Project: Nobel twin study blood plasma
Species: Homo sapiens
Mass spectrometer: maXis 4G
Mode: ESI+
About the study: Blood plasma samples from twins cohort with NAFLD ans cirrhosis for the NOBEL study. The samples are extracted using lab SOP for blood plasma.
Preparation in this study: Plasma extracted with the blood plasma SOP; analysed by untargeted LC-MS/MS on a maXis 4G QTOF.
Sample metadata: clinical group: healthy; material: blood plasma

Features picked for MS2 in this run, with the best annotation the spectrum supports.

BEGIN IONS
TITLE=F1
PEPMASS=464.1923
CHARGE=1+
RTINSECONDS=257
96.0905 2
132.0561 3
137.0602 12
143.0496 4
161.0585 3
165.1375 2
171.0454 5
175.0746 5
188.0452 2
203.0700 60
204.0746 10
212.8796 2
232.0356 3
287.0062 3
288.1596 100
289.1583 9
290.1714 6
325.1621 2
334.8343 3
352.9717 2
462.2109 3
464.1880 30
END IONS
C23H30NO9+; most likely C23H29NO9 as [M+H]+. No structure assigned.
Candidates for C23H29NO9 [M+H]+, with the chance of each: COc1cc(C=CC=CC(=O)N2CCCCC2)ccc1OC1OC(C(=O)O)C(O)C(O)C1O (in silico): 21% | COc1ccc(C=CC=CC(=O)N2CCCCC2)cc1OC1OC(C(=O)O)C(O)C(O)C1O (in silico): 3% | not listed: 76%
Peak assignments: 137.0602: C8H9O2+ | 143.0496: C10H7O+ | 175.0746: C11H11O2+ | 203.0700: C12H11O3+ | 288.1596: C17H22NO3+ loss of C6H8O6 | 289.1583: C21H21O+ loss of C2H9NO8 | 464.1880: C23H30NO9+ precursor

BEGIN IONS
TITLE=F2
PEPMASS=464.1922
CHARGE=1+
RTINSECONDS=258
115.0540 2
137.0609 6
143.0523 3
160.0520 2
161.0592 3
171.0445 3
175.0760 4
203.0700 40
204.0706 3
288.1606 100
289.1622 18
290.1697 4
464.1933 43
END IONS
C23H30NO9+; most likely C23H29NO9 as [M+H]+. No structure assigned.
Candidates for C23H29NO9 [M+H]+, with the chance of each: COc1cc(C=CC=CC(=O)N2CCCCC2)ccc1OC1OC(C(=O)O)C(O)C(O)C1O (in silico): 21% | COc1ccc(C=CC=CC(=O)N2CCCCC2)cc1OC1OC(C(=O)O)C(O)C(O)C1O (in silico): 3% | not listed: 76%
Peak assignments: 203.0700: C12H11O3+ | 288.1606: C17H22NO3+ loss of C6H8O6 | 464.1933: C23H30NO9+ precursor

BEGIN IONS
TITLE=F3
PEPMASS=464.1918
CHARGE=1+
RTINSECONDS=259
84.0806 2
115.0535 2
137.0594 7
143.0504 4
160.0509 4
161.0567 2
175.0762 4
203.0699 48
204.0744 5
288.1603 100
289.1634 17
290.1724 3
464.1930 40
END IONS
C23H30NO9+; most likely C23H29NO9 as [M+H]+. No structure assigned. Class: Organooxygen compounds.
Candidates for C23H29NO9 [M+H]+, with the chance of each: COc1cc(C=CC=CC(=O)N2CCCCC2)ccc1OC1OC(C(=O)O)C(O)C(O)C1O (in silico): 21% | COc1ccc(C=CC=CC(=O)N2CCCCC2)cc1OC1OC(C(=O)O)C(O)C(O)C1O (in silico): 3% | not listed: 76%
Peak assignments: 137.0594: C8H9O2+ | 203.0699: C12H11O3+ | 288.1603: C17H22NO3+ loss of C6H8O6 | 464.1930: C23H30NO9+ precursor

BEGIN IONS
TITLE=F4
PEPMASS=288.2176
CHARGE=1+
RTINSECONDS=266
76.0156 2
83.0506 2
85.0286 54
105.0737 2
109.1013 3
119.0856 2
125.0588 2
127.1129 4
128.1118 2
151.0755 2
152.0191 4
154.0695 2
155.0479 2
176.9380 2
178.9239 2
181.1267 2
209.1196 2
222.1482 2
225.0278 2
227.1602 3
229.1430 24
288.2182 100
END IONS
The ion is C15H30NO4+.
Peak assignments: 85.0286: C4H5O2+ | 109.1013: C8H13+ loss of C7H17NO4 | 119.0856: C9H11+ loss of C6H19NO4 | 151.0755: C9H11O2+ loss of C6H19NO2 | 229.1430: C12H21O4+ loss of C3H9N | 288.2182: C15H30NO4+ precursor

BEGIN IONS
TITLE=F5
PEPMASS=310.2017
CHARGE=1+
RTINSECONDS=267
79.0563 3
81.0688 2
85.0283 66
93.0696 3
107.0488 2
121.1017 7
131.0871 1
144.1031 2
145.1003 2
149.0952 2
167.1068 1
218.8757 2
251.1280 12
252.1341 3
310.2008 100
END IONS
Lipid: CAR 10:3 (C17H27NO4, [M+H]+). Double-bond position and branching are not determined.
Peak assignments: 85.0283: C4H5O2+ | 93.0696: C7H9+ | 121.1017: C9H13+ loss of C8H15NO4 | 251.1280: C14H19O4+ loss of C3H9N | 310.2008: C17H28NO4+ precursor

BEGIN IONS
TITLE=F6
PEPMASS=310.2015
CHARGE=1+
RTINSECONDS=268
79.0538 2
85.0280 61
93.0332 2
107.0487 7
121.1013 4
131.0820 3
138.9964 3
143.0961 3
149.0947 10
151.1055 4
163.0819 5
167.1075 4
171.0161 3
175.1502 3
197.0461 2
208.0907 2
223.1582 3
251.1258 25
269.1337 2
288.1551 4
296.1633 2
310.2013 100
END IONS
The ion is C17H28NO4+. Class: Fatty Acyls.
Peak assignments: 79.0538: C6H7+ | 85.0280: C4H5O2+ | 107.0487: C7H7O+ | 121.1013: C9H13+ loss of C8H15NO4 | 167.1075: C10H15O2+ loss of C7H13NO2 | 310.2013: C17H28NO4+ precursor

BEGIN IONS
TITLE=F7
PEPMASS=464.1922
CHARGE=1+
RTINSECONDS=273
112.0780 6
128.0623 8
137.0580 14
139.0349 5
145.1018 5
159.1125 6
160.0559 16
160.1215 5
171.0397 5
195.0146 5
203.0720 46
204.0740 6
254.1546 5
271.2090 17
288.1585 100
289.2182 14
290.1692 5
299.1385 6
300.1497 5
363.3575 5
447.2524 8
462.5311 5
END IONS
The ion is C23H30NO9+.
Peak assignments: 145.1018: C11H13+ | 203.0720: C15H9N+• | 254.1546: C17H20NO+ | 288.1585: C17H22NO3+ loss of C6H8O6

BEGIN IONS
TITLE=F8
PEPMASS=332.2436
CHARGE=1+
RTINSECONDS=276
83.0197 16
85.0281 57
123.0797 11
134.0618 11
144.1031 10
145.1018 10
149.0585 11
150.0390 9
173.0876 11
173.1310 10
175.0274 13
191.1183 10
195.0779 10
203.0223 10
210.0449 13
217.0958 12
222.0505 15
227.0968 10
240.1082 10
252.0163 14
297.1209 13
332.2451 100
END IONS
Level 3: CAR 10:0;O | C17H33NO5 | [M+H]+.
Peak assignments: 85.0281: C4H5O2+ | 123.0797: C8H11O+ | 145.1018: C11H13+ loss of C6H21NO5 | 150.0390: C4H8NO5+ loss of C13H26 | 332.2451: C17H34NO5+ precursor

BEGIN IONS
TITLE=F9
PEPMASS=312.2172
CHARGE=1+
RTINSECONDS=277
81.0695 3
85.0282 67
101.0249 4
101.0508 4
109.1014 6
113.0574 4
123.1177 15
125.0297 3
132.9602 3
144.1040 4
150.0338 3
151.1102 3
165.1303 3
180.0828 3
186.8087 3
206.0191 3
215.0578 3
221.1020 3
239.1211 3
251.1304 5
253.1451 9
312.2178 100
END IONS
The ion is C17H30NO4+.
Peak assignments: 81.0695: C6H9+ | 85.0282: C4H5O2+ | 109.1014: C8H13+ | 123.1177: C9H15+ loss of C8H15NO4 | 312.2178: C17H30NO4+ precursor

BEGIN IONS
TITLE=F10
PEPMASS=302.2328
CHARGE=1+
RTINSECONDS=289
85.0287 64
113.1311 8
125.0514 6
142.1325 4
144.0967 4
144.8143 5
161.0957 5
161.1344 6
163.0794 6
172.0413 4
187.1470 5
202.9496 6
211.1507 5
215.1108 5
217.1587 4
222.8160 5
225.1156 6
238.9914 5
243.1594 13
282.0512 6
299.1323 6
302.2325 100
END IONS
The ion is C16H32NO4+. Class: Fatty Acyls.
Peak assignments: 85.0287: C4H5O2+ | 161.0957: C11H13O+ loss of C5H19NO3 | 217.1587: C15H21O+ loss of CH11NO3 | 243.1594: C13H23O4+ loss of C3H9N | 302.2325: C16H32NO4+ precursor

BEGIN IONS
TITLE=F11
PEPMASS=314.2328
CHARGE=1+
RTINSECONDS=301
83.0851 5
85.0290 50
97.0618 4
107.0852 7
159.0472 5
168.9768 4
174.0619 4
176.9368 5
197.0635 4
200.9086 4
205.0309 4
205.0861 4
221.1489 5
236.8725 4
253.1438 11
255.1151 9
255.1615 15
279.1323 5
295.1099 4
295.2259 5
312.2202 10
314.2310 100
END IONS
The ion is C17H32NO4+.
Peak assignments: 83.0851: C6H11+ | 85.0290: C4H5O2+ | 107.0852: C8H11+ | 314.2310: C17H32NO4+ precursor

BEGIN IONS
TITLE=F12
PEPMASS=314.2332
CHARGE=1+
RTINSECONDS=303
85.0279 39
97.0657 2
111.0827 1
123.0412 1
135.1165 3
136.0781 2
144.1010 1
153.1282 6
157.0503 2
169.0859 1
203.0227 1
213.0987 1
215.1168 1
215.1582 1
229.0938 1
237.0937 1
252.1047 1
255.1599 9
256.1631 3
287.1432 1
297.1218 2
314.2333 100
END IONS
Fragments are those of a acylcarnitine. Mass fits CAR 10:1, C17H31NO4, as [M+H]+. Double-bond position and branching are not determined.
Peak assignments: 85.0279: C4H5O2+ | 97.0657: C6H9O+ | 135.1165: C10H15+ loss of C7H17NO4 | 153.1282: C10H17O+ loss of C7H15NO3 | 157.0503: C7H9O4+ loss of C10H23N | 255.1599: C14H23O4+ loss of C3H9N | 314.2333: C17H32NO4+ precursor

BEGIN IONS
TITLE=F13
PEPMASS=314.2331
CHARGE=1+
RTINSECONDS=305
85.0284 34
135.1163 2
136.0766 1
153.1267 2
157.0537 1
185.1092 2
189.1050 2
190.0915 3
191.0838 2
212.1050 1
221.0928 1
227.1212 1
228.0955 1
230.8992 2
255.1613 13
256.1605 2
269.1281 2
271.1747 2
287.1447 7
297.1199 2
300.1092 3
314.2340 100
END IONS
The ion is C17H32NO4+. Class: Fatty Acyls.
Peak assignments: 85.0284: C4H5O2+ | 135.1163: C10H15+ loss of C7H17NO4 | 136.0766: C8H10NO+ loss of C9H22O3 | 153.1267: C10H17O+ loss of C7H15NO3 | 314.2340: C17H32NO4+ precursor

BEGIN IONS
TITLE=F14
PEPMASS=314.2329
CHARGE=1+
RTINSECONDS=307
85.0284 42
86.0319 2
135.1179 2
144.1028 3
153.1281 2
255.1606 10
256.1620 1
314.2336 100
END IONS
CAR 10:1, C17H31NO4, [M+H]+; acylcarnitine by its class-specific fragments. The chain is known only by its carbons and double bonds.
Peak assignments: 85.0284: C4H5O2+ | 144.1028: C7H14NO2+ loss of C10H18O2 | 153.1281: C10H17O+ loss of C7H15NO3 | 314.2336: C17H32NO4+ precursor

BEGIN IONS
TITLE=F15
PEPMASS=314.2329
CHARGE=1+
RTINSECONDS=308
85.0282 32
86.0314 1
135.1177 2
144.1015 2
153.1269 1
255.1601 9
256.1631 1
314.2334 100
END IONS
CAR 10:1, C17H31NO4, [M+H]+; acylcarnitine by its class-specific fragments.
Peak assignments: 85.0282: C4H5O2+ | 135.1177: C10H15+ loss of C7H17NO4 | 144.1015: C7H14NO2+ loss of C10H18O2 | 153.1269: C10H17O+ loss of C7H15NO3 | 255.1601: C14H23O4+ loss of C3H9N | 314.2334: C17H32NO4+ precursor

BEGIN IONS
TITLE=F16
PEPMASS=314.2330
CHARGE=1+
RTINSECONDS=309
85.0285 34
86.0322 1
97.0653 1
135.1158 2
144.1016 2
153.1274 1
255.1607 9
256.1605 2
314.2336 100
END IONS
Level 3: CAR 10:1 | C17H31NO4 | [M+H]+. The chain is known only by its carbons and double bonds.
Peak assignments: 85.0285: C4H5O2+ | 135.1158: C10H15+ loss of C7H17NO4 | 144.1016: C7H14NO2+ loss of C10H18O2 | 153.1274: C10H17O+ loss of C7H15NO3 | 314.2336: C17H32NO4+ precursor

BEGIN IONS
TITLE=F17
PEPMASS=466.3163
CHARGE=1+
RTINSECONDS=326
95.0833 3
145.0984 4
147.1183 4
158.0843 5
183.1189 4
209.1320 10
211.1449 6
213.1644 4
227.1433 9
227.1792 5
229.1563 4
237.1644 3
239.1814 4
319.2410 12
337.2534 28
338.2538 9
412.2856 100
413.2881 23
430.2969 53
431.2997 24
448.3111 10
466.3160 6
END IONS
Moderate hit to glycocholic acid, CC(CCC(=O)NCC(=O)O)C1CCC2C3C(O)CC4CC(O)CCC4(C)C3CC(O)C12C; C26H43NO6 as [M+H]+. The formula is firmer than the structure.
Peak assignments: 209.1320: C16H17+ | 213.1644: C16H21+ | 227.1433: C16H19O+ | 227.1792: C17H23+ | 319.2410: C24H31+ loss of C2H13NO6 | 337.2534: C24H33O+ loss of C2H11NO5 | 338.2538: C16H36NO6+ loss of C10H8 | 412.2856: C26H38NO3+ loss of 3 H2O | 430.2969: C26H40NO4+ loss of 2 H2O | 466.3160: C26H44NO6+ precursor

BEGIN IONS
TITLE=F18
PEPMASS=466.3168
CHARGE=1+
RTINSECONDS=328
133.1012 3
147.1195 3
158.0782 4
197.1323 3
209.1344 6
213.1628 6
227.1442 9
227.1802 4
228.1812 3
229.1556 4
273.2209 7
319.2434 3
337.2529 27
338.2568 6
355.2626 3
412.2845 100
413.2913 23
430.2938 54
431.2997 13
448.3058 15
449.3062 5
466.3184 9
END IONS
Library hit: glycocholic acid; C26H43NO6; [M+H]+; CC(CCC(=O)NCC(=O)O)C1CCC2C3C(O)CC4CC(O)CCC4(C)C3CC(O)C12C.
Peak assignments: 197.1323: C15H17+ | 213.1628: C16H21+ | 227.1802: C17H23+ | 319.2434: C24H31+ loss of C2H13NO6 | 337.2529: C24H33O+ loss of C2H11NO5 | 412.2845: C26H38NO3+ loss of 3 H2O | 413.2913: C23H41O6+ loss of C3H3N | 430.2938: C26H40NO4+ loss of 2 H2O | 448.3058: C26H42NO5+ loss of H2O | 466.3184: C26H44NO6+ precursor

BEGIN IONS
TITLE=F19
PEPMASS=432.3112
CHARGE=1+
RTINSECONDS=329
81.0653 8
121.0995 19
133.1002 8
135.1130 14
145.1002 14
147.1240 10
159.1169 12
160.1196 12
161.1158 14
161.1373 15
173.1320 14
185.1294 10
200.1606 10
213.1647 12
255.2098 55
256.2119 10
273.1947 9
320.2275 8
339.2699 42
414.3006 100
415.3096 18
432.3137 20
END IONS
The ion is C26H42NO4+.
Peak assignments: 133.1002: C10H13+ | 145.1002: C11H13+ | 159.1169: C12H15+ | 173.1320: C13H17+ | 213.1647: C16H21+ | 255.2098: C19H27+ loss of C7H15NO4 | 414.3006: C26H40NO3+ loss of H2O | 415.3096: C26H41NO3+• | 432.3137: C26H42NO4+ precursor

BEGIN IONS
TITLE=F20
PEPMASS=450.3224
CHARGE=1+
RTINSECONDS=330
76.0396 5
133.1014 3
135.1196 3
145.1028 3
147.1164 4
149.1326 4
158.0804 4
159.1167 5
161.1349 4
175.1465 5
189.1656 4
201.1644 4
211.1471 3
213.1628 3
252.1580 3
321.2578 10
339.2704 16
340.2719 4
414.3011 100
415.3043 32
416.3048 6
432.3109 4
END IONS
[M+H]+ of C26H43NO5: Glycoursodeoxycholic acid, CC(CCC(=O)NCC(=O)O)C1CCC2C3C(O)CC4CC(O)CCC4(C)C3CCC12C, or an isomer much like it.
Peak assignments: 76.0396: C2H6NO2+ | 147.1164: C11H15+ | 149.1326: C11H17+ | 158.0804: C7H12NO3+ | 159.1167: C12H15+ | 201.1644: C15H21+ | 321.2578: C24H33+ loss of C2H11NO5 | 414.3011: C26H40NO3+ loss of 2 H2O | 432.3109: C26H42NO4+ loss of H2O

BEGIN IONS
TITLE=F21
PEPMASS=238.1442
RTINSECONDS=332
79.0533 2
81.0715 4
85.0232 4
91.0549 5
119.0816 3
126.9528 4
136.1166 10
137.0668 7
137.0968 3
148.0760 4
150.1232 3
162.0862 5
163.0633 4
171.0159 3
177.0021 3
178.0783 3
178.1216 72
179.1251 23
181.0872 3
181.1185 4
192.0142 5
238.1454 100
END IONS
Unassigned.

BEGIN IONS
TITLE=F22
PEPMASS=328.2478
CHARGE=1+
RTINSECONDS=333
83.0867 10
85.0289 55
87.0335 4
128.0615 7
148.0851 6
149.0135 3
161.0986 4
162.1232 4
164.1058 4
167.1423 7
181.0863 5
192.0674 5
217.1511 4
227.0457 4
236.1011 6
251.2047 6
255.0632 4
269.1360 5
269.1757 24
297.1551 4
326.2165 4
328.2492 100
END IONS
The ion is C18H34NO4+.
Peak assignments: 85.0289: C4H5O2+ | 128.0615: C10H8+• | 167.1423: C11H19O+ loss of C7H15NO3 | 269.1757: C15H25O4+ loss of C3H9N | 328.2492: C18H34NO4+ precursor

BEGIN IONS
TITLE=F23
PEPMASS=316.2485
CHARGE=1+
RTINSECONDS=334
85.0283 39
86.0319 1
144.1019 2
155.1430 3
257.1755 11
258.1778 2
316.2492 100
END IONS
acylcarnitine; CAR 10:0; C17H33NO4; [M+H]+.
Peak assignments: 85.0283: C4H5O2+ | 144.1019: C7H14NO2+ loss of C10H20O2 | 155.1430: C10H19O+ loss of C7H15NO3 | 257.1755: C14H25O4+ loss of C3H9N | 316.2492: C17H34NO4+ precursor

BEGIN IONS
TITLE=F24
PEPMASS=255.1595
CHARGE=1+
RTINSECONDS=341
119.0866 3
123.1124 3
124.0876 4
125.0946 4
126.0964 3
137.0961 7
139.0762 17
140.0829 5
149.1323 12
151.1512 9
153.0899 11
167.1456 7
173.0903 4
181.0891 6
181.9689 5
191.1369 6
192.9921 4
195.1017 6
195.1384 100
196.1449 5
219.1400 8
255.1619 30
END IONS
The ion is C14H23O4+.
Peak assignments: 137.0961: C9H13O+ loss of C5H10O3 | 139.0762: C8H11O2+ loss of C6H12O2 | 149.1323: C11H17+ loss of C3H6O4 | 195.1017: C11H15O3+ loss of C3H8O | 195.1384: C12H19O2+ loss of C2H4O2 | 255.1619: C14H23O4+ precursor

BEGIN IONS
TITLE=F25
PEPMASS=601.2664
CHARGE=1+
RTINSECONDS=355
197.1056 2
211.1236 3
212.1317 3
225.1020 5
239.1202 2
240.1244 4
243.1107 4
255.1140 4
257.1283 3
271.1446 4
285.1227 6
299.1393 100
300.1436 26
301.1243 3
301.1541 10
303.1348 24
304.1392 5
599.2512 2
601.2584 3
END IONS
The ion is C33H37N4O7+.
Peak assignments: 225.1020: C14H13N2O+ | 271.1446: C16H19N2O2+ | 285.1227: C16H17N2O3+ | 299.1393: C17H19N2O3+ | 301.1541: C17H21N2O3+ | 303.1348: C16H19N2O4+
